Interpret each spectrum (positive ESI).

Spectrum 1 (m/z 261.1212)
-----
{188.070, 999} = C11H10NO2+
{146.058, 214} = C9H8NO+
{158.085, 133}
{216.118, 125}
{197.106, 122} = C13H13N2+
{147.063, 116}
{100.053, 113}
{143.072, 113}
{243.119, 107}
{118.065, 98} = C8H8N+
{163.032, 93}
{243.032, 78}
{236.943, 75}
{132.079, 72} = C9H10N+
{157.075, 72} = C10H9N2+
{175.022, 72}
{235.081, 72}
{129.100, 67} = C6H13N2O+
{214.922, 67}
{215.118, 67} = C13H15N2O+
{171.062, 61}
{232.964, 61}
{197.129, 58}
{198.109, 58}
{144.081, 49} = C10H10N+
{189.036, 49}
{189.075, 49}
{218.137, 49}
-----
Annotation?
C14H17N2O3+; most likely C14H16N2O3 as [M+H]+. No structure assigned. Confidence 0.78. RT 79 s.
Structure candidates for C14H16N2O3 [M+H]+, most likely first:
- 3-(1H-indol-3-yl)-2-(2-oxopropylamino)propanoic acid, CC(=O)CNC(Cc1c[nH]c2ccccc12)C(=O)O, p=0.23
- not listed, p=0.77

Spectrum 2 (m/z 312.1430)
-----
{294.132, 999} = C15H20NO5+
{276.122, 292} = C15H18NO4+
{248.125, 207}
{295.134, 203}
{120.081, 102} = C8H10N+
{145.074, 82}
{174.090, 62} = C11H12NO+
{169.035, 52}
{132.078, 45}
{312.143, 44} = C15H22NO6+ precursor
{310.123, 41}
{277.126, 38}
{149.056, 33}
{294.020, 30}
{178.085, 27}
{87.032, 26}
{130.064, 26}
{131.048, 24}
{91.053, 22}
{176.106, 20}
-----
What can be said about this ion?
C15H22NO6+; most likely C15H21NO6 as [M+H]+. No structure assigned. Confidence 0.97. RT 51 s.
Structure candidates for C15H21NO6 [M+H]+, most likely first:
- CC1OC(O)(CNC(Cc2ccccc2)C(=O)O)C(O)C1O (in silico), p=0.14
- CC1OC(O)C(NC(Cc2ccccc2)C(=O)O)C(O)C1O (in silico), p=0.03
- not listed, p=0.83

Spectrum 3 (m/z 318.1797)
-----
{301.154, 999} = C17H21N2O3+
{159.091, 495} = C10H11N2+
{132.080, 400} = C9H10N+
{130.066, 345} = C9H8N+
{144.079, 342} = C10H10N+
{302.153, 339}
{318.175, 250}
{160.097, 162} = C7H14NO3+
{143.068, 140}
{142.060, 119} = C5H8N3O2+
{84.083, 113}
{86.099, 104}
{237.957, 92}
{233.053, 89}
{258.984, 86}
{206.084, 82}
{215.141, 82}
{171.113, 79} = C8H15N2O2+
{308.052, 79}
{312.159, 79}
{197.122, 76}
{126.056, 73} = C6H8NO2+
{223.023, 73}
{316.148, 70}
{130.105, 67}
{205.016, 67}
{229.081, 67}
{231.032, 67}
-----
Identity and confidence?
C17H24N3O3+; most likely C17H23N3O3 as [M+H]+. No structure assigned. Likely class: Carboxylic acids and derivatives. Confidence 0.90. RT 167 s.
Structure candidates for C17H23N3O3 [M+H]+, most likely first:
- tryptophylisoleucine, CCC(C)C(NC(=O)C(N)Cc1c[nH]c2ccccc12)C(=O)O, p=0.40
- CC(C)CC(NC(=O)C(N)Cc1c[nH]c2ccccc12)C(=O)O, p=0.16
- NC(Cc1c[nH]c2ccccc12)C(=O)NCCCCCC(=O)O, p=0.03
- not listed, p=0.41

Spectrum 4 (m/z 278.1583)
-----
{260.148, 999} = C12H22NO5+
{242.136, 379} = C12H20NO4+
{214.142, 325} = C11H20NO3+
{261.152, 137}
{145.073, 132}
{278.158, 115} = C12H24NO6+ precursor
{232.154, 91} = C11H22NO4+
{140.106, 53} = C8H14NO+
{243.141, 49}
{86.098, 45} = C5H12N+
{196.132, 37} = C11H18NO2+
{215.144, 32}
{156.100, 26}
{128.106, 23} = C7H14NO+
{87.033, 22}
{150.056, 22}
-----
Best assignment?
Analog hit: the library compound | CC(C)CC(NC(C=O)C(O)C(O)C(O)CO)C(=O)O | [M+H]+ | delta -15.9949 | -O. Formula C12H23NO6, [M+H]+. The scaffold is a hypothesis. RT 34 s.

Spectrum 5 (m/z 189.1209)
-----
{132.101, 999} = C6H14NO2+
{189.122, 694} = C8H17N2O3+ precursor
{143.118, 687} = C7H15N2O+
{86.097, 406} = C5H12N+
{142.122, 175}
{133.107, 65}
{114.058, 62}
{130.088, 58}
{171.017, 58}
{117.057, 55}
{86.064, 53}
{125.985, 53}
{169.044, 51}
{130.038, 46}
{123.116, 42}
{87.097, 39}
{168.952, 37}
{84.074, 32}
{100.967, 30}
{132.072, 30}
-----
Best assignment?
C8H17N2O3+; most likely C8H16N2O3 as [M+H]+. No structure assigned. Likely class: Carboxylic acids and derivatives. Confidence 0.91. RT 40 s.
Structure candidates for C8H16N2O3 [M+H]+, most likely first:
- Gly-Ile, CCC(C)C(NC(=O)CN)C(=O)O, p=0.15
- Gly-Leu, CC(C)CC(NC(=O)CN)C(=O)O, p=0.12
- not listed, p=0.73

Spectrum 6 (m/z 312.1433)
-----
{294.134, 999} = C15H20NO5+
{276.125, 367} = C15H18NO4+
{248.124, 322}
{295.133, 313}
{312.147, 140} = C15H22NO6+ precursor
{120.081, 107} = C8H10N+
{149.058, 97} = C9H9O2+
{130.069, 87}
{121.081, 85}
{145.075, 83}
{174.093, 80} = C11H12NO+
{224.054, 71} = C10H10NO5+
{125.893, 69}
{234.039, 67}
{266.133, 66}
{169.030, 64}
{237.069, 62}
{233.137, 59}
{113.069, 57}
{140.869, 57}
{192.100, 57} = C11H14NO2+
{267.130, 57}
{128.105, 55} = C7H14NO+
{270.083, 55}
{97.104, 54}
{283.162, 52}
{310.105, 50}
{119.998, 48}
-----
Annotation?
C15H22NO6+; most likely C15H21NO6 as [M+H]+. No structure assigned. Confidence 0.92. RT 50 s.
Structure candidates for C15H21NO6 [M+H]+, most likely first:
- CC1OC(O)(CNC(Cc2ccccc2)C(=O)O)C(O)C1O (in silico), p=0.14
- CC1OC(O)C(NC(Cc2ccccc2)C(=O)O)C(O)C1O (in silico), p=0.03
- not listed, p=0.83

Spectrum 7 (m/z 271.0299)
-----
{156.010, 999} = C6H6NO2S+ (piece *S(=O)(=O)c1ccc(N)cc1)
{271.030, 500} = C9H11N4O2S2+ precursor
{108.045, 183} = C6H6NO+
{92.051, 126} = C6H6N+ (piece *c1ccc(N)cc1)
{157.013, 94}
{116.027, 47} = C3H6N3S+
{158.007, 35}
{110.061, 20}
-----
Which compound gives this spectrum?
Neutral formula C9H10N4O2S2 ([M+H]+); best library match sulfamethizole, SMILES Nc1ccc(S(=O)(=O)Nc2nnc(C)s2)cc1. Class: Benzene and substituted derivatives. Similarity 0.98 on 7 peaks. RT 132 s.

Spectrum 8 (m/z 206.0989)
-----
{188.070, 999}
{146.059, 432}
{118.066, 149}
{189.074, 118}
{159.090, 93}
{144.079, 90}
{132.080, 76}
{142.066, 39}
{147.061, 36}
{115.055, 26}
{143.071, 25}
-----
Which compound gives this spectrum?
No confident match or formula. RT 55 s.

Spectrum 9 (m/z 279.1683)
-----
{120.081, 999} = C8H10N+
{86.098, 616} = C5H12N+
{279.165, 205}
{275.176, 103}
{262.063, 94}
{87.084, 78}
{169.935, 78}
{166.081, 75}
{103.054, 73} = C8H7+
{215.945, 73}
{235.080, 73}
{109.102, 71} = C8H13+
{234.169, 66}
{235.104, 66}
{179.146, 63}
{110.072, 59}
{150.900, 56}
{187.094, 54}
{197.122, 54}
{204.093, 54}
{232.995, 54}
{238.014, 54}
{160.917, 52}
{233.145, 52}
{237.895, 49}
{263.150, 49}
{132.103, 47} = C6H14NO2+
{198.888, 47}
-----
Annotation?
C15H23N2O3+; most likely C15H22N2O3 as [M+H]+. No structure assigned. Likely class: Carboxylic acids and derivatives. Confidence 0.95. RT 151 s.
Structure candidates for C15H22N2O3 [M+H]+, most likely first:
- H-Leu-Phe-OH, CC(C)CC(N)C(=O)NC(Cc1ccccc1)C(=O)O, p=0.15
- H-Ile-Phe, CCC(C)C(N)C(=O)NC(Cc1ccccc1)C(=O)O, p=0.04
- Phenylalanylisoleucine, CCC(C)C(NC(=O)C(N)Cc1ccccc1)C(=O)O, p=0.03
- not listed, p=0.78

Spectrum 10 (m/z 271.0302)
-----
{156.010, 999}
{271.028, 422}
{92.049, 188} = C6H6N+
{108.045, 175} = C6H6NO+
{157.014, 107}
{118.024, 50}
{116.026, 50}
{170.995, 49}
{158.003, 43} = C4H4N3O2S+
{164.086, 40}
{244.269, 39}
{197.102, 36}
{269.263, 36}
{188.072, 31}
{158.129, 29}
{198.993, 27}
{237.018, 27}
{80.050, 26}
{93.053, 26}
{123.079, 26}
{87.040, 25}
{99.067, 24}
{140.054, 24}
{254.124, 24}
{118.087, 23}
{149.030, 23}
{151.086, 23}
{207.932, 23}
-----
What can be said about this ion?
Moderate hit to sulfamethizole, Cc1nnc(NS(=O)(=O)c2ccc(N)cc2)s1; C9H10N4O2S2 as [M+H]+. The formula is firmer than the structure. Compound class: Benzenoids > Benzene and substituted derivatives. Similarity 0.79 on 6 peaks. RT 130 s.

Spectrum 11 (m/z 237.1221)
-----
{166.085, 999} = C9H12NO2+
{120.080, 500} = C8H10N+
{190.121, 328}
{191.119, 187} = C11H15N2O+
{167.087, 113}
{119.069, 107} = C5H11O3+
{211.022, 87}
{83.031, 83}
{172.112, 81}
{228.952, 81}
{132.044, 70} = C8H6NO+
{86.097, 68} = C5H12N+
{212.963, 68}
{165.005, 64}
{235.076, 62}
{193.913, 53}
{213.922, 51}
{131.048, 49} = C9H7O+
{181.100, 47}
{212.937, 47}
{216.967, 47}
{144.104, 40}
{230.120, 40}
{137.070, 36}
-----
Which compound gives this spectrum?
C12H17N2O3+; most likely C12H16N2O3 as [M+H]+. No structure assigned. Likely class: Carboxylic acids and derivatives. Confidence 0.93. RT 59 s.
Structure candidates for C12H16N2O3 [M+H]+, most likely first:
- Ala-phe, CC(N)C(=O)NC(Cc1ccccc1)C(=O)O, p=0.44
- beta-Ala-Phe, NCCC(=O)NC(Cc1ccccc1)C(=O)O, p=0.15
- not listed, p=0.41

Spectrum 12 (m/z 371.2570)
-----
{371.259, 999} = C24H35O3+ precursor
{353.244, 962} = C24H33O2+
{335.234, 609} = C24H31O+
{354.246, 306}
{183.109, 144}
{159.113, 130}
{215.146, 121}
{355.951, 117}
{336.237, 115}
{227.179, 109} = C17H23+
{227.151, 103}
{143.088, 100}
{187.142, 98}
{276.981, 98}
{133.101, 92} = C10H13+
{209.136, 90}
{255.168, 88}
{157.096, 86}
{252.180, 86}
{325.249, 86} = C23H33O+
{349.065, 86}
{142.076, 84}
{285.945, 84}
{193.122, 80} = C12H17O2+
{283.141, 80}
{369.354, 80}
{355.263, 78}
{147.072, 77}
-----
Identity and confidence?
The ion is C24H35O3+. Confidence 0.96. RT 253 s.

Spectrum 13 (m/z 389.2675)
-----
{353.245, 999} = C24H33O2+
{389.269, 850} = C24H37O4+ precursor
{371.257, 628} = C24H35O3+
{335.237, 493} = C24H31O+
{354.249, 191}
{372.260, 185}
{271.168, 160} = C18H23O2+
{245.150, 123} = C16H21O2+
{336.240, 91}
{193.121, 91} = C12H17O2+
{133.101, 89} = C10H13+
{317.225, 86} = C24H29+
{119.084, 82} = C9H11+
{243.140, 69} = C16H19O2+
{157.101, 64} = C12H13+
{185.133, 59} = C14H17+
{253.156, 54}
{311.198, 54} = C21H27O2+
{145.102, 52} = C11H13+
{285.188, 51}
{325.248, 51}
{213.164, 50} = C16H21+
{229.158, 50} = C16H21O+
{249.158, 50}
{215.140, 49}
{197.132, 48} = C15H17+
{171.115, 47} = C13H15+
{175.112, 47} = C12H15O+
-----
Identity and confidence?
The ion is C24H37O4+. Likely class: Steroids and steroid derivatives. Confidence 1.00. RT 254 s.

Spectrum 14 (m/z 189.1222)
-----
{132.101, 999} = C6H14NO2+
{189.122, 802} = C8H17N2O3+ precursor
{143.118, 756} = C7H15N2O+
{86.097, 600} = C5H12N+
{142.121, 223}
{180.901, 90}
{155.974, 88}
{87.104, 76}
{144.066, 76} = C6H10NO3+
{100.990, 70}
{97.972, 65}
{130.047, 63}
{144.125, 63}
{183.019, 58}
{114.058, 53}
{116.071, 53} = C5H10NO2+
{85.031, 51}
{121.084, 51} = C5H13O3+
{167.969, 51}
{121.963, 49}
{170.009, 46}
{171.096, 46}
{171.112, 44} = C8H15N2O2+
{97.992, 42}
{133.097, 42} = C5H13N2O2+
-----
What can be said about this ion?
C8H17N2O3+; most likely C8H16N2O3 as [M+H]+. No structure assigned. Likely class: Carboxylic acids and derivatives. Confidence 0.94. RT 42 s.
Structure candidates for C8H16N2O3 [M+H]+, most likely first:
- Gly-Ile, CCC(C)C(NC(=O)CN)C(=O)O, p=0.17
- not listed, p=0.83

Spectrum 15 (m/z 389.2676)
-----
{353.245, 999} = C24H33O2+
{389.266, 610} = C24H37O4+ precursor
{371.257, 454} = C24H35O3+
{335.236, 324} = C24H31O+
{354.248, 180}
{336.240, 146}
{245.151, 143} = C16H21O2+
{271.166, 119} = C18H23O2+
{372.257, 108}
{317.223, 88} = C24H29+
{311.199, 48} = C21H27O2+
{211.146, 48} = C16H19+
{209.128, 45}
{197.129, 44}
{193.120, 43} = C12H17O2+
{183.115, 43} = C14H15+
{159.116, 41} = C12H15+
{225.125, 40}
{225.161, 40}
{195.136, 38}
{145.100, 37}
{235.148, 35}
{185.132, 33}
{133.101, 32}
{227.141, 31}
{253.156, 31}
{147.116, 31}
{243.170, 30}
-----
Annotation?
The ion is C24H37O4+. Likely class: Steroids and steroid derivatives. Confidence 1.00. RT 253 s.

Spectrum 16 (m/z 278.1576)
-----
{260.147, 999} = C12H22NO5+
{214.142, 351} = C11H20NO3+
{242.137, 292} = C12H20NO4+
{145.072, 208}
{261.151, 128}
{278.159, 84} = C12H24NO6+ precursor
{232.152, 80} = C11H22NO4+
{243.141, 72}
{215.145, 64}
{140.109, 61}
{128.106, 50} = C7H14NO+
{196.133, 36}
{86.095, 32}
{261.092, 29}
{150.056, 28}
{84.046, 27}
{156.103, 22}
{132.102, 22}
{262.077, 22}
-----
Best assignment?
C12H24NO6+; most likely C12H23NO6 as [M+H]+. No structure assigned. Confidence 0.98. RT 34 s.

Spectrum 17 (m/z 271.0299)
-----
{156.010, 999} = C6H6NO2S+ (piece *S(=O)(=O)c1ccc(N)cc1)
{271.030, 426} = C9H11N4O2S2+ precursor
{108.045, 142} = C6H6NO+
{92.050, 95} = C6H6N+ (piece *c1ccc(N)cc1)
{157.013, 74}
{158.006, 26}
{116.027, 25} = C3H6N3S+
-----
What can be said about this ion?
Level 2: sulfamethizole | C9H10N4O2S2 | [M+H]+ | Cc1nnc(NS(=O)(=O)c2ccc(N)cc2)s1 Isomers are not excluded. Class: Benzenoids / Benzene and substituted derivatives. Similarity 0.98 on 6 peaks. RT 131 s.

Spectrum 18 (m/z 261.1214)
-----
{188.069, 999} = C11H10NO2+
{146.059, 338} = C9H8NO+
{132.082, 233} = C9H10N+
{261.125, 226} = C14H17N2O3+ precursor
{215.115, 182} = C13H15N2O+
{130.052, 125}
{190.073, 114}
{100.128, 90}
{189.076, 90}
{84.046, 72} = C4H6NO+
{149.013, 67}
{155.090, 63}
{143.071, 61} = C7H11O3+
{205.031, 60}
{117.020, 58}
{159.029, 58}
{255.942, 58}
{159.083, 56}
{150.059, 52}
{172.066, 52}
{237.065, 47}
{157.084, 45} = C8H13O3+
{161.052, 45}
{244.097, 45} = C14H14NO3+
{243.109, 43}
{238.132, 42}
{132.058, 40}
{144.046, 40}
-----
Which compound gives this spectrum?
The ion is C14H17N2O3+. Confidence 0.98. RT 79 s.

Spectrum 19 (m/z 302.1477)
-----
{285.122, 999} = C16H17N2O3+
{159.090, 838} = C10H11N2+
{302.148, 720} = C16H20N3O3+ precursor
{142.122, 363}
{286.127, 266}
{132.081, 234} = C9H10N+
{116.072, 179}
{170.058, 170} = C6H8N3O3+
{130.063, 147}
{114.053, 131}
{144.081, 125} = C10H10N+
{257.125, 59}
{171.067, 55}
{117.056, 54}
{173.092, 50}
{201.050, 50}
{287.137, 46}
{84.082, 43}
{87.019, 42}
{249.115, 42}
{143.128, 39}
{293.159, 39}
{174.987, 35}
{183.114, 35}
{209.081, 35}
{292.133, 35}
{295.147, 35}
{142.042, 34}
-----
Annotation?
Tentative: trp-pro (C16H19N3O3, [M+H]+), NC(Cc1c[nH]c2ccccc12)C(=O)N1CCCC1C(=O)O, or a close isomer. (Organic acids and derivatives > Carboxylic acids and derivatives). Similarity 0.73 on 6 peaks. RT 140 s.

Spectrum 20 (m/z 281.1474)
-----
{136.075, 999} = C8H10NO+
{116.070, 264} = C5H10NO2+
{281.149, 203} = C14H21N2O4+ precursor
{137.079, 153}
{279.133, 119}
{117.074, 87}
{264.121, 80} = C14H18NO4+
{121.063, 74} = C8H9O+
{86.100, 61}
{182.078, 55}
{235.144, 54} = C13H19N2O2+
{264.076, 40}
{120.061, 35}
{244.117, 33}
{184.092, 32}
{262.113, 32}
{79.059, 31}
{153.065, 30}
{225.059, 30}
{91.048, 29}
{92.059, 29}
{119.038, 29}
{147.046, 28}
{166.068, 28}
{207.036, 28}
{118.077, 27}
{181.119, 27}
{262.151, 26}
-----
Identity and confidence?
The ion is C14H21N2O4+. Likely class: Carboxylic acids and derivatives. Confidence 0.98. RT 42 s.

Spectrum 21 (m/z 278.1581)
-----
{260.147, 999} = C12H22NO5+
{214.142, 334} = C11H20NO3+
{242.137, 277} = C12H20NO4+
{261.150, 153}
{145.072, 150}
{278.158, 96} = C12H24NO6+ precursor
{232.153, 93} = C11H22NO4+
{196.132, 56} = C11H18NO2+
{243.138, 53}
{86.098, 42}
{140.106, 33} = C8H14NO+
{215.146, 29}
{87.031, 25}
-----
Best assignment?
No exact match. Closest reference: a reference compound, CC(C)CC(NC(C=O)C(O)C(O)C(O)CO)C(=O)O ([M+H]+ 294.1547), shifted by -15.9949 (-O). So [M+H]+ of C12H23NO6. The scaffold is a hypothesis. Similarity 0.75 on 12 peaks. RT 32 s.

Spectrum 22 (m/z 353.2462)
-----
{353.246, 999} = C24H33O2+ precursor
{271.167, 304} = C18H23O2+
{335.234, 302} = C24H31O+
{245.152, 274} = C16H21O2+
{297.184, 174} = C20H25O2+
{253.153, 155}
{169.101, 137} = C13H13+
{317.223, 135} = C24H29+
{145.100, 133} = C11H13+
{143.086, 109} = C11H11+
{225.162, 108} = C17H21+
{235.147, 89} = C18H19+
{155.086, 85} = C12H11+
{170.111, 69}
{185.133, 67} = C14H17+
{285.176, 66}
{336.243, 65}
{184.122, 61}
{157.099, 60} = C12H13+
{199.151, 59}
{228.145, 57}
{209.128, 55}
{259.178, 52}
{181.103, 51} = C14H13+
{247.144, 49}
{246.153, 48}
{193.101, 47} = C15H13+
{236.149, 46}
-----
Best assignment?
The ion is C24H33O2+. Likely class: Steroids and steroid derivatives. Possibly formed in the source. Confidence 1.00. RT 253 s.

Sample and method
Organism: Homo sapiens
Mass spectrometer: impact
Study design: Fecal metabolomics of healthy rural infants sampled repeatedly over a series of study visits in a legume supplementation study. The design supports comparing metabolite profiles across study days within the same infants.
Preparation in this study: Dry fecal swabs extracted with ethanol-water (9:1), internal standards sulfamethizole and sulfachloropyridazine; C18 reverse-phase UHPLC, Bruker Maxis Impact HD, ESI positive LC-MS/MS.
Sample metadata: extract: ethanol-water (9:1); clinical group: healthy; method: C18 reverse phase, ESI positive, Maxis Impact HD; material: feces; time: day 6
Title: Malawi Legume Study
Tags: Stool, metabolomics
